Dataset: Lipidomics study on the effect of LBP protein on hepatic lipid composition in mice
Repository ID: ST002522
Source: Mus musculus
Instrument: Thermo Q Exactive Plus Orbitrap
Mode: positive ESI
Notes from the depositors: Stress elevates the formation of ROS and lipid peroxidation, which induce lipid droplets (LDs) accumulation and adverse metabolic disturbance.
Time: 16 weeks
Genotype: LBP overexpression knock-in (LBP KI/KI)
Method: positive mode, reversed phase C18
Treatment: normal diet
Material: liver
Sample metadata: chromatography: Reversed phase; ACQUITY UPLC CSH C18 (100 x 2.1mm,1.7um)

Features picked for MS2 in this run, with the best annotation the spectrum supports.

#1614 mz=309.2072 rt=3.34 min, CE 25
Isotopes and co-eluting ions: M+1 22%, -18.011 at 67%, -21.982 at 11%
strong (>30%): 245.1901 273.1865 [C18H25O2+ (loss of 2 H2O)] 277.2169 291.1968 [C18H27O3+ (loss of H2O)]
medium (5-30%): 81.0706 [C6H9+] 90.9774 95.0865 [C7H11+] 107.0856 [C8H11+] 121.1015 [C9H13+] 123.0809 [C8H11O+] 133.1024 [C10H13+] 147.1175 [C11H15+] 165.0914 [C10H13O2+] 175.1125 [C12H15O+] 179.1072 [C11H15O2+] 193.1232 [C12H17O2+] 207.1388 [C13H19O2+] 221.1545 [C14H21O2+ (loss of C4H8O2)] 249.1860 [C16H25O2+ (loss of C2H4O2)] 255.1767 [C18H23O+ (loss of 3 H2O)] 263.2022 [C17H27O2+ (loss of CH2O2)] 309.2063 [precursor]
Assignment: Ion formula C18H29O4+; adduct and structure open. Estimated probability 0.98.

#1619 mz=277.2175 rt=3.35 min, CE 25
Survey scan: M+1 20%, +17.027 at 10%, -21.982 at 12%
strong (>30%): 231.2118 [C17H27+ (loss of CH2O2)] 277.2169 [precursor]
medium (5-30%): 81.0706 [C6H9+] 93.0707 [C7H9+] 95.0862 [C7H11+] 105.0705 [C8H9+] 107.0864 [C8H11+] 119.0863 [C9H11+] 121.1018 [C9H13+] 133.1018 [C10H13+] 135.1174 [C10H15+] 137.0968 [C9H13O+] 147.1176 [C11H15+] 149.1335 [C11H17+] 161.1328 [C12H17+] 165.0923 [C10H13O2+] 175.1492 [C13H19+] 179.1074 [C11H15O2+ (loss of C7H14)] 241.1949 249.2230 [C17H29O+ (loss of CO)] 259.2064
weak (<5%): 179.1439 [C12H19O+ (loss of C6H10O)]
Assignment: Ion formula C18H29O2+; adduct and structure open. Estimated probability 1.00.

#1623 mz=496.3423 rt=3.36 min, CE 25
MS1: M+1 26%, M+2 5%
strong (>30%): 104.1079 [C5H14NO+] 184.0741 [C5H15NO4P+] 496.3412 [precursor]
medium (5-30%): 133.0867 478.3289
weak (<5%): 86.0974 [C5H12N+] 89.0608 161.9883 204.2076 258.1108 280.2732 283.1788 313.2795 468.2032
Assignment: LPC 16:0, C24H50NO7P, [M+H]+; lysophosphatidylcholine by its class-specific fragments. The spectrum gives chain length, not branching or attachment site.

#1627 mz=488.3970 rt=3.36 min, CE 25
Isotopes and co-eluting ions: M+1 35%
strong (>30%): 215.1288 [C11H19O4+] 313.2750 453.3618 [C27H49O5+ (loss of H2O + NH3)]
medium (5-30%): 95.0863 [C7H11+] 229.9188
Assignment: C27H54NO6+; most likely C27H50O6 as [M+NH4]+. No structure assigned. Estimated probability 0.98.

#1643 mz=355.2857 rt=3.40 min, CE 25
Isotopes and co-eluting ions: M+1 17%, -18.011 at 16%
strong (>30%): 81.0707 [C6H9+] 95.0864 [C7H11+] 308.9018 355.2880 [precursor]
medium (5-30%): 83.0866 [C6H11+] 97.1020 [C7H13+] 109.1019 [C8H13+] 111.1177 [C8H15+] 123.1175 [C9H15+] 133.1018 [C10H13+] 135.1174 [C10H15+] 137.1339 [C10H17+] 141.1273 155.1438 [C10H19O+] 161.1333 [C12H17+] 163.1493 [C12H19+] 235.2430 [C17H31+] 245.2276 [C18H29+] 253.2547 [C17H33O+] 263.2376 299.2590 331.9191
Assignment: Ion formula C21H39O4+; adduct and structure open. Estimated probability 0.99.

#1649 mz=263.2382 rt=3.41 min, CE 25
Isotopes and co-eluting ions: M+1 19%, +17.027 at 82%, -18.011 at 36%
strong (>30%): 245.2276 [C18H29+ (loss of H2O)] 263.2383 [precursor]
medium (5-30%): 81.0709 [C6H9+] 93.0713 [C7H9+] 95.0866 [C7H11+] 97.1020 [C7H13+] 107.0864 [C8H11+] 109.1022 [C8H13+] 119.0866 [C9H11+] 121.1025 [C9H13+] 123.1177 [C9H15+] 133.1024 [C10H13+] 135.1175 [C10H15+] 137.0969 [C9H13O+] 147.1176 [C11H15+] 149.1338 [C11H17+] 151.1488 [C11H19+] 161.1331 [C12H17+] 163.1491 [C12H19+] 164.9217 165.1650 [C12H21+ (loss of C6H10O)] 175.1508
Assignment: Ion formula C18H31O+; adduct and structure open. Estimated probability 1.00.

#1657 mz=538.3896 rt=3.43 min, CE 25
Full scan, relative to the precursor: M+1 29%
strong (>30%): 104.1078 [C5H14NO+] 184.0742 [C5H15NO4P+] 538.3879 [precursor]
medium (5-30%): 86.0974 [C5H12N+] 299.0632 300.0618 301.0614 520.3782
weak (<5%): 167.0551 222.0095 417.0370
Assignment: Fragments are those of a lysophosphatidylcholine. Mass fits LPC 19:0, C27H56NO7P, as [M+H]+. Branching and the place of the chain on the backbone are not determined.

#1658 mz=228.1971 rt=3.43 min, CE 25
strong (>30%): 83.0865 [C6H11+] 95.0865 [C7H11+] 109.1020 [C8H13+] 175.1491 [C13H19+ (loss of 2 H2O + NH3)] 193.1592
medium (5-30%): 81.0708 [C6H9+] 85.0656 [C5H9O+] 90.9777 93.0708 [C7H9+] 97.1021 [C7H13+] 99.0811 [C6H11O+] 111.0813 [C7H11O+] 119.0862 [C9H11+] 123.1175 [C9H15+] 133.1020 [C10H13+ (loss of C3H13NO2)] 147.1176 [C11H15+ (loss of C2H11NO2)] 151.1490 [C11H19+ (loss of C2H7NO2)] 186.0600 210.1495 210.1869 [C13H24NO+ (loss of H2O)] 211.1691 228.1979 [precursor]
Assignment: Ion formula C13H26NO2+; adduct and structure open. Estimated probability 1.00.

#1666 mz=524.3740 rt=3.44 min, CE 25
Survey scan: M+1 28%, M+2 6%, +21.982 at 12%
strong (>30%): 104.1078 [C5H14NO+] 184.0741 [C5H15NO4P+] 524.3732 [precursor]
medium (5-30%): 506.3612
weak (<5%): 86.0975 [C5H12N+]
Assignment: Level 3: LPC 18:0 | C26H54NO7P | [M+H]+. The spectrum gives chain length, not branching or attachment site.

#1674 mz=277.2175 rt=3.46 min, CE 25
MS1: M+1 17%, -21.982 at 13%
strong (>30%): 231.2119 [C17H27+ (loss of CH2O2)] 277.2170 [precursor]
medium (5-30%): 81.0707 [C6H9+] 91.0548 [C7H7+] 95.0863 [C7H11+] 105.0705 [C8H9+] 109.1021 [C8H13+] 119.0865 [C9H11+] 121.1018 [C9H13+] 133.1020 [C10H13+] 135.1171 [C10H15+] 147.1177 [C11H15+] 149.1330 [C11H17+] 161.1330 [C12H17+] 165.0920 [C10H13O2+] 179.1076 [C11H15O2+ (loss of C7H14)] 241.1956 249.2225 [C17H29O+ (loss of CO)] 259.2067
weak (<5%): 93.0709 [C7H9+] 107.0861 [C8H11+] 175.1489 [C13H19+]
Assignment: Ion formula C18H29O2+; adduct and structure open. Estimated probability 1.00.

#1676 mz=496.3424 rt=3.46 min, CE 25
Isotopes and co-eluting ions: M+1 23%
strong (>30%): 104.1079 [C5H14NO+] 184.0743 [C5H15NO4P+] 496.3433 [precursor]
medium (5-30%): 86.0975 [C5H12N+] 283.1770 355.3223 [C22H43O3+] 478.3307
weak (<5%): 89.0603 177.1125 197.1939
Assignment: Ion formula C24H51NO7P+; adduct and structure open. Estimated probability 1.00.

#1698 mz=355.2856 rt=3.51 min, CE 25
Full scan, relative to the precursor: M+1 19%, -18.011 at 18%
strong (>30%): 95.0865 [C7H11+] 355.2863 [precursor]
medium (5-30%): 81.0708 [C6H9+] 83.0862 [C6H11+] 97.1021 [C7H13+] 109.1023 [C8H13+] 111.1174 [C8H15+] 121.1018 [C9H13+] 123.1174 [C9H15+] 137.1325 147.1174 [C11H15+] 155.1435 [C10H19O+] 163.1485 [C12H19+] 245.2269 253.2536 263.2388 [C18H31O+ (loss of C3H8O3)] 281.2477 299.2591 308.9008 310.2823 331.9167 337.2750
Assignment: Ion formula C21H39O4+; adduct and structure open. Estimated probability 0.99.

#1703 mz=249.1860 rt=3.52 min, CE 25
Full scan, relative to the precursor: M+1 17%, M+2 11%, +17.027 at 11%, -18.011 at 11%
strong (>30%): 221.1917 [C15H25O+ (loss of CO)] 249.1861 [precursor]
medium (5-30%): 81.0708 [C6H9+] 91.0551 [C7H7+] 93.0707 [C7H9+] 109.1020 [C8H13+] 119.0861 [C9H11+] 121.1016 [C9H13+] 123.0811 [C8H11O+] 133.1018 [C10H13+] 135.1171 [C10H15+] 141.1283 [C9H17O+] 147.1175 [C11H15+] 151.1129 [C10H15O+ (loss of C6H10O)] 175.1483 180.8951 189.1647 [C14H21+ (loss of C2H4O2)] 203.1799 213.1639 229.2417 231.1753 [C16H23O+ (loss of H2O)] 231.2124
Assignment: Ion formula C16H25O2+; adduct and structure open. Estimated probability 1.00.

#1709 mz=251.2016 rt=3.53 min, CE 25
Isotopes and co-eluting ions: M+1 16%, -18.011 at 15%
strong (>30%): 215.1808 [C16H23+ (loss of 2 H2O)] 251.2017 [precursor]
medium (5-30%): 81.0709 [C6H9+] 93.0708 [C7H9+] 95.0863 [C7H11+] 98.9849 107.0863 [C8H11+] 109.1021 [C8H13+] 113.0969 [C7H13O+] 119.0863 [C9H11+] 121.1014 [C9H13+] 123.0814 [C8H11O+] 123.1179 [C9H15+] 127.1122 [C8H15O+] 133.1021 [C10H13+] 135.0814 [C9H11O+] 135.1180 [C10H15+] 147.1174 [C11H15+] 149.0969 [C10H13O+] 159.1179 191.1817 [C14H23+ (loss of C2H4O2)] 233.1908
Assignment: Ion formula C16H27O2+; adduct and structure open. Estimated probability 1.00.

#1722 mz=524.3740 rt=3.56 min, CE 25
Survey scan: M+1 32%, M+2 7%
strong (>30%): 104.1079 [C5H14NO+] 184.0743 [C5H15NO4P+] 524.3737 [precursor]
medium (5-30%): 506.3629 [C26H53NO6P+ (loss of H2O)]
weak (<5%): 86.0974 144.8795 465.1300
Assignment: lysophosphatidylcholine; LPC 18:0; C26H54NO7P; [M+H]+. The spectrum gives chain length, not branching or attachment site.

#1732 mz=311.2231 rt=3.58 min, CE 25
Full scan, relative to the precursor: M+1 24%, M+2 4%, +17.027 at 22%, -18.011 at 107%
strong (>30%): 81.0710 [C6H9+] 164.9217 275.2006 293.2126 [C18H29O3+ (loss of H2O)]
medium (5-30%): 83.0864 [C6H11+] 95.0864 [C7H11+] 107.0865 [C8H11+] 109.0658 [C7H9O+] 109.1020 [C8H13+] 111.0814 [C7H11O+] 121.1021 [C9H13+] 123.1178 [C9H15+] 133.1022 [C10H13+] 135.0814 [C9H11O+] 139.0761 [C8H11O2+] 139.1134 [C9H15O+] 153.1286 [C10H17O+] 229.1974 [C17H25+ (loss of CH6O4)] 247.2070 [C17H27O+ (loss of CH2O2 + H2O)] 265.2177 [C17H29O2+ (loss of CH2O2)] 279.2333 311.2226 [precursor]
Assignment: Ion formula C18H31O4+; adduct and structure open. Estimated probability 1.00.

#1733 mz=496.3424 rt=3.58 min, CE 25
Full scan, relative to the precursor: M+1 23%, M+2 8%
strong (>30%): 104.1077 [C5H14NO+] 184.0740 [C5H15NO4P+] 496.3414 [precursor]
medium (5-30%): 86.0975 [C5H12N+] 89.0607 133.0863 283.1771 355.3220 478.3279
weak (<5%): 110.9168 328.9391 338.8121
Assignment: Ion formula C24H51NO7P+; adduct and structure open. Estimated probability 1.00.

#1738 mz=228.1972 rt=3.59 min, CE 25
strong (>30%): 83.0863 [C6H11+] 95.0863 [C7H11+] 109.1019 [C8H13+] 175.1488 [C13H19+ (loss of 2 H2O + NH3)] 193.1590
medium (5-30%): 81.0708 [C6H9+] 90.9774 97.0657 [C6H9O+] 97.1021 [C7H13+] 111.0812 [C7H11O+] 119.0865 [C9H11+] 123.1184 [C9H15+] 133.1019 [C10H13+ (loss of C3H13NO2)] 135.1177 [C10H15+ (loss of C3H11NO2)] 137.0967 149.1329 [C11H17+ (loss of C2H9NO2)] 151.1487 [C11H19+ (loss of C2H7NO2)] 210.1128 210.1494 210.1863 [C13H24NO+ (loss of H2O)] 211.1704 [C13H23O2+ (loss of NH3)] 228.1969 [precursor]
Assignment: Ion formula C13H26NO2+; adduct and structure open. Likely class: Fatty Acyls. Estimated probability 1.00.

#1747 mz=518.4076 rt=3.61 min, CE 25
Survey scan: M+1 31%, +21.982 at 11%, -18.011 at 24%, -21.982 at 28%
strong (>30%): 227.1286 245.1400 [C12H21O5+] 313.2752 [C19H37O3+] 459.2490 483.3703 [C28H51O6+ (loss of H2O + NH3)]
medium (5-30%): 100.0277 104.1078 110.9181 125.0976 [C8H13O+] 189.1134 [C9H17O4+] 228.8703 406.7739 475.2820
Assignment: Ion formula C28H56NO7+; adduct and structure open. Estimated probability 0.99.

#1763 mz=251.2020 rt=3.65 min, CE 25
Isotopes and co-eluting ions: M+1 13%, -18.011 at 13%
strong (>30%): 95.0863 [C7H11+] 251.2024 [precursor]
medium (5-30%): 81.0708 [C6H9+] 93.0708 [C7H9+] 97.0656 [C6H9O+] 98.9849 107.0864 [C8H11+] 109.1021 [C8H13+] 111.0815 [C7H11O+] 113.0972 [C7H13O+] 119.0862 [C9H11+] 121.1020 [C9H13+] 123.0815 [C8H11O+] 131.0866 [C10H11+] 133.1024 [C10H13+] 135.0809 [C9H11O+] 135.1174 [C10H15+] 147.1177 [C11H15+] 149.0973 [C10H13O+] 149.1335 [C11H17+] 215.1812 [C16H23+ (loss of 2 H2O)] 233.1911 [C16H25O+ (loss of H2O)]
Assignment: Ion formula C16H27O2+; adduct and structure open. Estimated probability 1.00.

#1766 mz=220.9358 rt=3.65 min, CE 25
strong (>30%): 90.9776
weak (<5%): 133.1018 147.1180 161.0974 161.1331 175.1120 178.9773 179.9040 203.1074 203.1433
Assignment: Unassigned.

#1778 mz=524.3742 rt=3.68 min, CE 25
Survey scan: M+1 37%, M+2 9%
strong (>30%): 104.1079 [C5H14NO+] 184.0743 [C5H15NO4P+] 524.3728 [precursor]
medium (5-30%): 506.3640 [C26H53NO6P+ (loss of H2O)]
weak (<5%): 89.0609 345.8612
Assignment: [M+H]+ of LPC 18:0, C26H54NO7P (rule-based lipid annotation). The spectrum gives chain length, not branching or attachment site.

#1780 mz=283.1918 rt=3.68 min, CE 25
strong (>30%): 81.0707 [C6H9+] 83.0865 [C6H11+] 89.0604 93.0708 [C7H9+] 95.0865 [C7H11+] 97.1019 [C7H13+] 109.1020 [C8H13+] 121.1023 [C9H13+] 123.1176 [C9H15+] 133.0869 135.1178 [C10H15+] 247.1705 [C16H23O2+ (loss of 2 H2O)] 248.2459 265.1809 265.2165 266.2573
medium (5-30%): 97.0657 [C6H9O+] 111.0817 [C7H11O+] 125.0970 [C8H13O+] 219.1761 [C15H23O+ (loss of CH2O2 + H2O)] 237.1869 [C15H25O2+ (loss of CH2O2)] 283.1939 [precursor]
Assignment: Ion formula C16H27O4+; adduct and structure open. Estimated probability 0.97.

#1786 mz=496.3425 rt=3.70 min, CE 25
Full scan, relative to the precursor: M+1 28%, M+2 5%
strong (>30%): 104.1078 [C5H14NO+] 184.0741 [C5H15NO4P+] 355.3223 [C22H43O3+] 496.3424 [precursor]
medium (5-30%): 86.0975 [C5H12N+] 283.1758 478.3280 490.7998
weak (<5%): 133.0868 171.0179 371.2396 429.9856
Assignment: Ion formula C24H51NO7P+; adduct and structure open. Estimated probability 1.00.

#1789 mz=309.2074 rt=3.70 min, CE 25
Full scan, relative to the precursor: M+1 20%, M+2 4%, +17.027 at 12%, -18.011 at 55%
strong (>30%): 273.1857 291.1967 [C18H27O3+ (loss of H2O)]
medium (5-30%): 81.0707 [C6H9+] 90.9774 95.0864 [C7H11+] 109.1020 [C8H13+] 119.0865 [C9H11+] 123.0813 [C8H11O+] 164.9212 165.0922 [C10H13O2+] 175.1126 [C12H15O+] 179.1074 [C11H15O2+] 193.1230 [C12H17O2+] 221.1542 227.1805 [C17H23+ (loss of CH6O4)] 245.1913 [C17H25O+ (loss of CH2O2 + H2O)] 249.1859 263.2019 [C17H27O2+ (loss of CH2O2)] 273.1545 277.2171 291.2309 309.2084 [precursor]
Assignment: Ion formula C18H29O4+; adduct and structure open. Estimated probability 0.98.
